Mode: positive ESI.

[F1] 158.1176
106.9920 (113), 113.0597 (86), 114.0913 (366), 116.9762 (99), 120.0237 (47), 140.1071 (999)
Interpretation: C8H16NO2+; most likely C8H15NO2 as [M+H]+. No structure assigned. Estimated probability 0.89. Observed at 1583 s.
Peaks: 140.1071 = C8H14NO+ loss of H2O; 114.0913 = C6H12NO+ loss of C2H4O; 113.0597 = C6H9O2+ loss of C2H7N

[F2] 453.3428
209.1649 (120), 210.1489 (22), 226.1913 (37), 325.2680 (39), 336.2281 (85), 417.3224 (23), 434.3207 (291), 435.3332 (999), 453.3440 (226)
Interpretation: Ion formula C24H45N4O4+; adduct and structure open. Another ion of the same compound would help confirm this. Estimated probability 0.91. Observed at 1621 s.
Peaks: 453.3440 = precursor; 435.3332 = C24H43N4O3+ loss of H2O; 336.2281 = C18H30N3O3+; 209.1649 = C12H21N2O+

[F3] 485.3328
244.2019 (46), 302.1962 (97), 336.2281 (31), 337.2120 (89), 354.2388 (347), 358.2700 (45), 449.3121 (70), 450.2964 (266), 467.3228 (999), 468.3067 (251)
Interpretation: C24H45N4O6+; most likely C24H44N4O6 as [M+H]+. No structure assigned. Estimated probability 0.94. Observed at 1685 s.
Peaks: 468.3067 = C24H42N3O6+ loss of NH3; 467.3228 = C24H43N4O5+ loss of H2O; 450.2964 = C24H40N3O5+ loss of H2O + NH3; 449.3121 = C24H41N4O4+ loss of 2 H2O; 358.2700 = C18H36N3O4+; 354.2388 = C18H32N3O4+; 337.2120 = C18H29N2O4+; 302.1962 = C15H28NO5+; 244.2019 = C12H26N3O2+

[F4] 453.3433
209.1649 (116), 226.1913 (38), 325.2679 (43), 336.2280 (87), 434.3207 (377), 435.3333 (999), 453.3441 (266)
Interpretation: Ion formula C24H45N4O4+; adduct and structure open. Another ion of the same compound would help confirm this. Estimated probability 0.91. Observed at 1656 s.
Peaks: 453.3441 = precursor; 435.3333 = C24H43N4O3+ loss of H2O; 336.2280 = C18H30N3O3+; 209.1649 = C12H21N2O+

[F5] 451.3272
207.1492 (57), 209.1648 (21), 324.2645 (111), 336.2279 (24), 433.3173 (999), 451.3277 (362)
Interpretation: C24H43N4O4+; most likely C24H42N4O4 as [M+H]+. No structure assigned. Class: Lactams. Estimated probability 0.91. Observed at 1576 s.
Possible structures for C24H42N4O4 [M+H]+ (probability): 0.17 O=C1CCCCC(=O)NCCCCCCNC(=O)CCCCC(=O)NCCCCC=CN1 (in silico); 0.83 something else
Peaks: 451.3277 = precursor; 433.3173 = C24H41N4O3+ loss of H2O; 324.2645 = C18H34N3O2+; 207.1492 = C12H19N2O+

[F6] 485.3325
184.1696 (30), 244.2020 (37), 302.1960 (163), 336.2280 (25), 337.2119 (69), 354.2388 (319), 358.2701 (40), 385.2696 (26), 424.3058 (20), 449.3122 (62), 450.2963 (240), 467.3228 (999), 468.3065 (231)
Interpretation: C24H45N4O6+; most likely C24H44N4O6 as [M+H]+. No structure assigned. Estimated probability 0.97. Observed at 1651 s.
Peaks: 468.3065 = C24H42N3O6+ loss of NH3; 467.3228 = C24H43N4O5+ loss of H2O; 450.2963 = C24H40N3O5+ loss of H2O + NH3; 449.3122 = C24H41N4O4+ loss of 2 H2O; 358.2701 = C18H36N3O4+; 354.2388 = C18H32N3O4+; 337.2119 = C18H29N2O4+; 302.1960 = C15H28NO5+

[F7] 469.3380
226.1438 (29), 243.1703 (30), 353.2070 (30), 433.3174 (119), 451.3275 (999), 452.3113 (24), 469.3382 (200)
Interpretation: C24H45N4O5+; most likely C24H44N4O5 as [M+H]+. No structure assigned. Estimated probability 0.97. Observed at 1805 s.
Possible structures for C24H44N4O5 [M+H]+ (probability): 0.11 O=C1CCCCC(=O)NCCCCCCNC(=O)CC(O)CCC(=O)NCCCCCCN1 (in silico); 0.89 something else
Peaks: 469.3382 = precursor; 451.3275 = C24H43N4O4+ loss of H2O; 433.3174 = C24H41N4O3+ loss of 2 H2O

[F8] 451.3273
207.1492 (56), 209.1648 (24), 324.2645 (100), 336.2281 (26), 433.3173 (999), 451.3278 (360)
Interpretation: C24H43N4O4+; most likely C24H42N4O4 as [M+H]+. No structure assigned. Class: Lactams. Estimated probability 0.90. Observed at 1610 s.
Possible structures for C24H42N4O4 [M+H]+ (probability): 0.17 O=C1CCCCC(=O)NCCCCCCNC(=O)CCCCC(=O)NCCCCC=CN1 (in silico); 0.83 something else
Peaks: 451.3278 = precursor; 433.3173 = C24H41N4O3+ loss of H2O; 324.2645 = C18H34N3O2+; 207.1492 = C12H19N2O+

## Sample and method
Source given for the study: environmental samples
Mass spectrometer: LTQ Orbitrap Velos Pro
Sample: health: hydraulic fracturing impacted; microcosm type: biotic; setting: Alex Branch stream; material: stream water; time: day 0; treatment: DBNPA biocide
Title: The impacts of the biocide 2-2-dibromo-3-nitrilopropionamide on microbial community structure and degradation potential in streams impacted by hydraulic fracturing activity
